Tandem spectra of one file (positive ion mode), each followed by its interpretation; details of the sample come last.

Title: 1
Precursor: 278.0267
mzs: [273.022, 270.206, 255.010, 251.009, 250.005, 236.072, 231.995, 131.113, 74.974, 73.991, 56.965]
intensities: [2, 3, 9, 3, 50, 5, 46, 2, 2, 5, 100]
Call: Not annotated. Retention 9.9 min.

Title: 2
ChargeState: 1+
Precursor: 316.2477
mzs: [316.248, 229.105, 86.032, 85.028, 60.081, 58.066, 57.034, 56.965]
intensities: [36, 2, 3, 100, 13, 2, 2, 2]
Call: [M+H]+ of CAR 10:0, C17H33NO4; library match, given at the level the spectrum supports. Branching and the place of the chain on the backbone are not determined. Belongs to acylcarnitine. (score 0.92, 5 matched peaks). Retention 10.0 min.

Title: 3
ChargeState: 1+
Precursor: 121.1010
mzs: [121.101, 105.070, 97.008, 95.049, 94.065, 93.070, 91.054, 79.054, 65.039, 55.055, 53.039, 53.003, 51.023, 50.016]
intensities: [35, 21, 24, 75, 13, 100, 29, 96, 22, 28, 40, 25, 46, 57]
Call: Assigned ions: 93.070 C7H9+, 79.054 C6H7+. The ion is C9H13+. Estimated probability 0.99. Retention 10.0 min.
Candidates for C9H14O [M+H-H2O]+, with the chance of each: 5-prop-1-en-2-ylcyclohex-2-en-1-ol, C=C(C)C1CC=CC(O)C1 (0.08); cyclonona-2,6-dien-1-ol, OC1C=CCCC=CCC1 (0.05); 2,6-dimethylhept-5-en-3-yn-2-ol, CC(C)=CC#CC(C)(C)O (0.05); 2-methylocta-3,5,7-trien-2-ol, C=CC=CC=CC(C)(C)O (0.05); nona-3,5,7-trien-2-ol, CC=CC=CC=CC(C)O (0.05); other (0.72)

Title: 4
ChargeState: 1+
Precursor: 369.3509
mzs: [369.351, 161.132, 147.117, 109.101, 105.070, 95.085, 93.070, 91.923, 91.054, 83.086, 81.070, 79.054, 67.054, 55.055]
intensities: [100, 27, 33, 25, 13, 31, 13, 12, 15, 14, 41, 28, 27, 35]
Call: Assigned ions: 161.132 C12H17+, 147.117 C11H15+, 95.085 C7H11+, 81.070 C6H9+, 79.054 C6H7+, 55.055 C4H7+. The ion is C27H45+. Likely class: Steroids and steroid derivatives. Estimated probability 1.00. Retention 10.0 min.
Candidates, with the chance of each: Cholestan-3-One, CC(C)CCCC(C)C1CCC2C3CCC4CC(=O)CCC4(C)C3CCC12C as [M+H-H2O]+ (0.18); 5-beta-cholestan-3-beta,6-beta-diol, CC(C)CCCC(C)C1CCC2C3CC(O)C4CC(O)CCC4(C)C3CCC12C as [M+H-2H2O]+ (0.07); 5beta-cholestane-3alpha,7alpha-diol, CC(C)CCCC(C)C1CCC2C3C(O)CC4CC(O)CCC4(C)C3CCC12C as [M+H-2H2O]+ (0.06); 5alpha-Hydroxycholesterol, CC(C)CCCC(C)C1CCC2C3CCC4(O)CC(O)CCC4(C)C3CCC12C as [M+H-2H2O]+ (0.06); CC(C)CCCC(C)C1CCC2C3CCC4CC(O)CC(O)C4(C)C3CCC12C as [M+H-2H2O]+ (0.05); other (0.58)

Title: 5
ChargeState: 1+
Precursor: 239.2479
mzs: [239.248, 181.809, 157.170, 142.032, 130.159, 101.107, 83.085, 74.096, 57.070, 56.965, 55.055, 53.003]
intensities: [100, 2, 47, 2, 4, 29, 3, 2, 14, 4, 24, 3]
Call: Fragments: 157.170 C9H21N2+, 101.107 C5H13N2+. Likely formula C15H30N2 ([M+H]+, ion C15H31N2+). Likely class: Organonitrogen compounds. Estimated probability 0.82. Retention 10.0 min.
Candidates for C15H30N2 [M+H]+, with the chance of each: CCCCN(C=NC1CCCCC1)CCCC (in silico) (0.18); other (0.82)

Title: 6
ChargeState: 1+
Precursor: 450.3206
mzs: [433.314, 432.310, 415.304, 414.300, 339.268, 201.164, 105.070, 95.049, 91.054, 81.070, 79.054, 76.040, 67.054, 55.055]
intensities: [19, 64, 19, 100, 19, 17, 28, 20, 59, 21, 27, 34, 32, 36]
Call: Losses: H2O (water) to 432.310, H4O2 (two waters) to 414.300. Formula C26H43NO5, ion [M+H]+. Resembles Glycoursodeoxycholic acid (CC(CCC(=O)NCC(=O)O)C1CCC2C3C(O)CC4CC(O)CCC4(C)C3CCC12C) but not peak for peak; possibly an isomer. Could also be glycodeoxycholic acid (CC(CCC(=O)NCC(=O)O)C1CCC2C3CCC4CC(O)CCC4(C)C3CC(O)C12C). Class: Steroids and steroid derivatives. Retention 10.1 min.

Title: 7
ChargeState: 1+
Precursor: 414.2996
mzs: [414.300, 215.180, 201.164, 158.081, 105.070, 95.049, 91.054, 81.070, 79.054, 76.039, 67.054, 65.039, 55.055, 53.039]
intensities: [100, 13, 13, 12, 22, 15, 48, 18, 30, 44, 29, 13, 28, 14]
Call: Assigned ions: 91.054 C7H7+, 79.054 C6H7+, 76.039 C2H6NO2+. The ion is C26H40NO3+. Likely class: Steroids and steroid derivatives. Estimated probability 1.00. Retention 10.1 min.

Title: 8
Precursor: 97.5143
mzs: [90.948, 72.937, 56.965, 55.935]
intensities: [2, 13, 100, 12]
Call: Not annotated. Retention 10.1 min.

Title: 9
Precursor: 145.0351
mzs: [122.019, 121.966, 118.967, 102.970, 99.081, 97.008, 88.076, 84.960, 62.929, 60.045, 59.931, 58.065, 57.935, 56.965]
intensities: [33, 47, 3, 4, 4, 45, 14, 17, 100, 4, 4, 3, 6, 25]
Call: Unassigned. Retention 10.1 min.

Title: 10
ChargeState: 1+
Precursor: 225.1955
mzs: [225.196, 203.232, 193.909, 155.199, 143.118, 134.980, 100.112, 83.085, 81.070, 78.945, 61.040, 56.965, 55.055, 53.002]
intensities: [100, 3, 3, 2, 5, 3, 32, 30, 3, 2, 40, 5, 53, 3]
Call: Peaks explained: 143.118 C7H15N2O+, 100.112 C6H14N+, 83.085 C6H11+, 55.055 C4H7+. [M+H]+, C13H24N2O, O=C(NC1CCCCC1)NC1CCCCC1, Dicyclohexylurea [level 2] A positional isomer or stereoisomer could give the same spectrum. Compound class: Organic acids and derivatives / Organic carbonic acids and derivatives. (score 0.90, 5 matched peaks). Retention 10.1 min.

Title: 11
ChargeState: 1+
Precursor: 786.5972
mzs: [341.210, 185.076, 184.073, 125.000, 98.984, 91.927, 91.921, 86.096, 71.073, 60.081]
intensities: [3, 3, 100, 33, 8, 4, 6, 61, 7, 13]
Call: Peaks explained: 184.073 C5H15NO4P+, 125.000 C2H6O4P+, 98.984 H4O4P+, 86.096 C5H12N+, 60.081 C3H10N+. [M+H]+ of PC 36:2, C44H84NO8P (rule-based lipid annotation). Retention 10.2 min.

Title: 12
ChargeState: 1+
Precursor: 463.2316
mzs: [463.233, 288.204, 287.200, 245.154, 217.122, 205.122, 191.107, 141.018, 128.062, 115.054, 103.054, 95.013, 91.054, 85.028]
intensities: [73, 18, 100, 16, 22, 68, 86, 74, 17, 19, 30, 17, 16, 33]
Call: Assigned ions: 287.200 C19H27O2+, 191.107 C12H15O2+. The ion is C25H35O8+. Estimated probability 0.98. Retention 10.2 min.

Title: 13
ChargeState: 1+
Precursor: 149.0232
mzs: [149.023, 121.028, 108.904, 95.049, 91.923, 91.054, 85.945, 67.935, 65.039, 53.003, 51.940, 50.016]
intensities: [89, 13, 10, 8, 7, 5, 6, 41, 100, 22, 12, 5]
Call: Peaks explained: 121.028 C7H5O2+, 65.039 C5H5+, 53.003 C3HO+. The ion is C8H5O3+. Estimated probability 1.00. Retention 10.3 min.

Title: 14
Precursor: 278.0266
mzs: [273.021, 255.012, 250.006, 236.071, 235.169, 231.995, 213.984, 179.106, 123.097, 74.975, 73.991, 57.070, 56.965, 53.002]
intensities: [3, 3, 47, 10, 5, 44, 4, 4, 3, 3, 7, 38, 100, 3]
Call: No confident match or formula. Retention 10.3 min.

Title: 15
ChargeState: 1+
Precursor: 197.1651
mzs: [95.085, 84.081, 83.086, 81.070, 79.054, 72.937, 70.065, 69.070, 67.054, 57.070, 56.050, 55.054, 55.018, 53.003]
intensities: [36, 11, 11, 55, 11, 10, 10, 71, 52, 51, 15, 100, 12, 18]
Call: Fragments: 81.070 C6H9+, 69.070 C5H9+, 55.054 C4H7+. Best ion formula, uncertain: C11H21N2O+. Estimated probability 0.88. Retention 10.4 min.

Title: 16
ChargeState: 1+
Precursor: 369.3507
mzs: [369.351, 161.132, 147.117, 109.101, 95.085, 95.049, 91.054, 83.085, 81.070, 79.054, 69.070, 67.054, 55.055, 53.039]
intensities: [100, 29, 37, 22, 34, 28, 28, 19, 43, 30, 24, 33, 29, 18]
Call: Fragment formulas: 147.117 C11H15+, 81.070 C6H9+. The ion is C27H45+. Likely class: Steroids and steroid derivatives. Estimated probability 1.00. Retention 10.4 min.
Candidates, with the chance of each: Cholestan-3-One, CC(C)CCCC(C)C1CCC2C3CCC4CC(=O)CCC4(C)C3CCC12C as [M+H-H2O]+ (0.18); 5-beta-cholestan-3-beta,6-beta-diol, CC(C)CCCC(C)C1CCC2C3CC(O)C4CC(O)CCC4(C)C3CCC12C as [M+H-2H2O]+ (0.07); 5beta-cholestane-3alpha,7alpha-diol, CC(C)CCCC(C)C1CCC2C3C(O)CC4CC(O)CCC4(C)C3CCC12C as [M+H-2H2O]+ (0.06); 5alpha-Hydroxycholesterol, CC(C)CCCC(C)C1CCC2C3CCC4(O)CC(O)CCC4(C)C3CCC12C as [M+H-2H2O]+ (0.06); CC(C)CCCC(C)C1CCC2C3CCC4CC(O)CC(O)C4(C)C3CCC12C as [M+H-2H2O]+ (0.05); other (0.58)

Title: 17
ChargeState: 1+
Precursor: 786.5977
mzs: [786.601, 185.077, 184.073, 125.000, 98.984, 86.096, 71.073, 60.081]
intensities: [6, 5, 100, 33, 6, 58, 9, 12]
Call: Main product ions: 184.073 C5H15NO4P+, 86.096 C5H12N+. Lipid: PC 36:2 (C44H84NO8P, [M+H]+). Retention 10.6 min.

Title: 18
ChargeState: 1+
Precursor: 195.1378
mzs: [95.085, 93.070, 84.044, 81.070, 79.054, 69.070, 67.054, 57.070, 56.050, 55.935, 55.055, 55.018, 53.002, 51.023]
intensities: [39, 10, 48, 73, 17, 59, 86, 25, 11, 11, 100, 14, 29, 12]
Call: Main product ions: 81.070 C6H9+, 67.054 C5H7+, 55.055 C4H7+. The ion is C12H19O2+. Estimated probability 1.00. Retention 10.7 min.

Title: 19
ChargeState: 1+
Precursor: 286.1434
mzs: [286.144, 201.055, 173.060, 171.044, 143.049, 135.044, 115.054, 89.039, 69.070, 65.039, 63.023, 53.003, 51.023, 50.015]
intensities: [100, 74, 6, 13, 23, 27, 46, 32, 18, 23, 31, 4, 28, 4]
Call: Losses: C5H11N (piperidine) to 201.055. [M+H]+ of C17H19NO3. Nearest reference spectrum Piperine, O=C(C=CC=Cc1ccc2c(c1)OCO2)N1CCCCC1; the fit is partial, so an isomer is as likely. (Alkaloids and derivatives). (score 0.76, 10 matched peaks). Retention 10.9 min.

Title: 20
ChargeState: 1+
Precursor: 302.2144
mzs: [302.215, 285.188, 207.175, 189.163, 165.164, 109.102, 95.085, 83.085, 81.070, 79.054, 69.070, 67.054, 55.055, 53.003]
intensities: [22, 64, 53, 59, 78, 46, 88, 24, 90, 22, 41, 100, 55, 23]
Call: Fragment formulas: 81.070 C6H9+, 67.054 C5H7+. Best ion formula, uncertain: C16H32NO2S+. Estimated probability 0.81. Retention 11.0 min.

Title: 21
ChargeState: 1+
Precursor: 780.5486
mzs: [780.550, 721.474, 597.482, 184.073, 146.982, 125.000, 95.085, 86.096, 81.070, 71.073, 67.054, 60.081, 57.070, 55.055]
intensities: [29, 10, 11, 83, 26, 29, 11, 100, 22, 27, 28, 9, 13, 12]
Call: [M+Na]+ of PC 34:2, C42H80NO8P. Another ion of the same compound would help confirm this. Estimated probability 0.90. Retention 11.1 min.

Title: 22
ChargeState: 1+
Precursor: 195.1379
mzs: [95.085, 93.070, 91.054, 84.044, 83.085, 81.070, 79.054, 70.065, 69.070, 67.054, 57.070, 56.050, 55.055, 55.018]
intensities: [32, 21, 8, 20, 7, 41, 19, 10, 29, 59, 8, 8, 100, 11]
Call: Peaks explained: 95.085 C7H11+, 93.070 C7H9+, 81.070 C6H9+, 69.070 C5H9+, 67.054 C5H7+, 55.055 C4H7+. The ion is C12H19O2+. Estimated probability 1.00. Retention 11.1 min.

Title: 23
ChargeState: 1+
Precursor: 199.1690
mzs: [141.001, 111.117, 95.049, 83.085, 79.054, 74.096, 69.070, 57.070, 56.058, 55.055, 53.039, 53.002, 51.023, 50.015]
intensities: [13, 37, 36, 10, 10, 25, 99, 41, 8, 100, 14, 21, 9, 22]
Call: Likely formula C12H22O2 ([M+H]+, ion C12H23O2+). Estimated probability 0.98. Retention 11.3 min.
Candidates for C12H22O2 [M+H]+, with the chance of each: Citronellyloxyacetaldehyde, CC(C)=CCCC(C)CCOCC=O (0.20); Citronellyl acetate, CC(=O)OCCC(C)CCC=C(C)C (0.09); other (0.71)

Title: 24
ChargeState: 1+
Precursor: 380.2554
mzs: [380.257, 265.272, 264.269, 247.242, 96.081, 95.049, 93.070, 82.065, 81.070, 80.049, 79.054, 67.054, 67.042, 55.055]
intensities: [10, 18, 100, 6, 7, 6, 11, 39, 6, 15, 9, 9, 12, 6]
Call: Peaks explained: 93.070 C7H9+, 82.065 C5H8N+, 67.054 C5H7+. Tentative: SPBP 18:1;O2 (C18H38NO5P, [M+H]+). Class: sphingoid base phosphate. Retention 11.4 min.

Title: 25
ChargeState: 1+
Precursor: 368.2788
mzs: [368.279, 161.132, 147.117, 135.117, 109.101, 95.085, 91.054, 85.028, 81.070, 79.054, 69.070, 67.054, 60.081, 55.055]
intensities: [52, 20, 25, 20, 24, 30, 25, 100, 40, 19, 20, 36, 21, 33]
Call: Peaks explained: 85.028 C4H5O2+, 81.070 C6H9+, 67.054 C5H7+. The ion is C21H38NO4+. Likely class: Fatty Acyls. Estimated probability 1.00. Retention 11.4 min.

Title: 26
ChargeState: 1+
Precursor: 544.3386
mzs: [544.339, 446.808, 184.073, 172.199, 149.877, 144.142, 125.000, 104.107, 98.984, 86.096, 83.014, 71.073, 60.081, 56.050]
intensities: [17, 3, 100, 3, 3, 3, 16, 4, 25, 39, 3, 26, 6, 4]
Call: Fragment formulas: 184.073 C5H15NO4P+, 125.000 C2H6O4P+, 98.984 H4O4P+, 86.096 C5H12N+. Lipid: LPC 20:4 (C28H50NO7P, [M+H]+). Retention 11.6 min.

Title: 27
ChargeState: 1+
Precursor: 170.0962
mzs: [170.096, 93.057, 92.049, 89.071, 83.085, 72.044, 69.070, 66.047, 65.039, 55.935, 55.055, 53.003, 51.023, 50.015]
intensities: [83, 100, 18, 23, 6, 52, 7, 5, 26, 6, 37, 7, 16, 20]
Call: Main product ions: 92.049 C6H6N+, 65.039 C5H5+, 55.055 C4H7+, 51.023 C4H3+. The ion is C12H12N+. Likely class: Benzene and substituted derivatives. Estimated probability 1.00. Retention 11.6 min.

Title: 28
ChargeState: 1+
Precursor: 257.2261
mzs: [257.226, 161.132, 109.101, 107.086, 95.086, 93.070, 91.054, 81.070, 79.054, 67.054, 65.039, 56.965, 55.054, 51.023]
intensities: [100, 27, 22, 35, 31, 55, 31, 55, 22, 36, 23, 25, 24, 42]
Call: Fragment formulas: 93.070 C7H9+, 81.070 C6H9+, 67.054 C5H7+, 51.023 C4H3+. The ion is C19H29+. Likely class: Steroids and steroid derivatives. Estimated probability 1.00. Retention 11.6 min.
Candidates, with the chance of each: Androstane-3,17-diol, CC12CCC3C(CCC4CC(O)CCC43C)C1CCC2O as [M+H-2H2O]+ (0.20); CC12C=CCC1C1CC=C3CCCCC3(C)C1CC2 as [M+H]+ (0.12); Androstenol, CC12C=CCC1C1CCC3CC(O)CCC3(C)C1CC2 as [M+H-H2O]+ (0.09); CC12CCCC=C1CCC1C2CCC2(C)C(O)CCC12 as [M+H-H2O]+ (0.06); CC12CCCC1C1C(O)C=C3CCCCC3(C)C1CC2 as [M+H-H2O]+ (0.05); other (0.48)

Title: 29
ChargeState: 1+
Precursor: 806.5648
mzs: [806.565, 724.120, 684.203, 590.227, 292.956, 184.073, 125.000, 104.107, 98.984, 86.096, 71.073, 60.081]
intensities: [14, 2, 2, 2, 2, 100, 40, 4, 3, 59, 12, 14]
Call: Fragments: 184.073 C5H15NO4P+, 125.000 C2H6O4P+, 86.096 C5H12N+, 60.081 C3H10N+. phosphatidylcholine; PC 38:6; C46H80NO8P; [M+H]+. Only the total of carbons and double bonds is known. Retention 11.8 min.

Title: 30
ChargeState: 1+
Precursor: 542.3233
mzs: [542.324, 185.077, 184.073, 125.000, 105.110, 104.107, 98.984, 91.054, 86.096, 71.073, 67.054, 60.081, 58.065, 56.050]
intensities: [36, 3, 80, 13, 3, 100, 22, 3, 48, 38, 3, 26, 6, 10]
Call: Fragments: 184.073 C5H15NO4P+, 104.107 C5H14NO+, 86.096 C5H12N+, 60.081 C3H10N+. The ion is C28H49NO7P+. Likely class: Glycerophospholipids. Estimated probability 1.00. Retention 11.9 min.

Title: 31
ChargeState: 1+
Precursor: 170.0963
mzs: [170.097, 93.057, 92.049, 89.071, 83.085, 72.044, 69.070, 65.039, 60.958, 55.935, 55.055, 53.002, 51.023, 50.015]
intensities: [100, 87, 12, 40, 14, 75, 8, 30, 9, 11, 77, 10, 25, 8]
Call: Fragments: 65.039 C5H5+, 55.055 C4H7+. The ion is C12H12N+. Likely class: Benzene and substituted derivatives. Estimated probability 1.00. Retention 12.0 min.

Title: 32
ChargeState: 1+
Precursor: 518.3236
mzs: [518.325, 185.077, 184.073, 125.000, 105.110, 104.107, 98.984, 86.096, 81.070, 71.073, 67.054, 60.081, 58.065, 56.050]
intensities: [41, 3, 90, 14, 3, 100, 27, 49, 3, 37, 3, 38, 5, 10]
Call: Main product ions: 184.073 C5H15NO4P+, 104.107 C5H14NO+, 86.096 C5H12N+, 60.081 C3H10N+. LPC 18:3, C26H48NO7P, [M+H]+; lysophosphatidylcholine by its class-specific fragments. The chain is known only by its carbons and double bonds. Retention 12.0 min.

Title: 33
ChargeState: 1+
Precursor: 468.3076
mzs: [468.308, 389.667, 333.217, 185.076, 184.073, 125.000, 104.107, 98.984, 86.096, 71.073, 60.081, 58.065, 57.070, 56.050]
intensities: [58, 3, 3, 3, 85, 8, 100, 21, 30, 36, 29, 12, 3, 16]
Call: LPC 14:0, C22H46NO7P, [M+H]+; lysophosphatidylcholine by its class-specific fragments. The spectrum gives chain length, not branching or attachment site. Retention 12.0 min.

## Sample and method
Organism or sample type: Homo sapiens
Mass spectrometer: Q Exactive
Sample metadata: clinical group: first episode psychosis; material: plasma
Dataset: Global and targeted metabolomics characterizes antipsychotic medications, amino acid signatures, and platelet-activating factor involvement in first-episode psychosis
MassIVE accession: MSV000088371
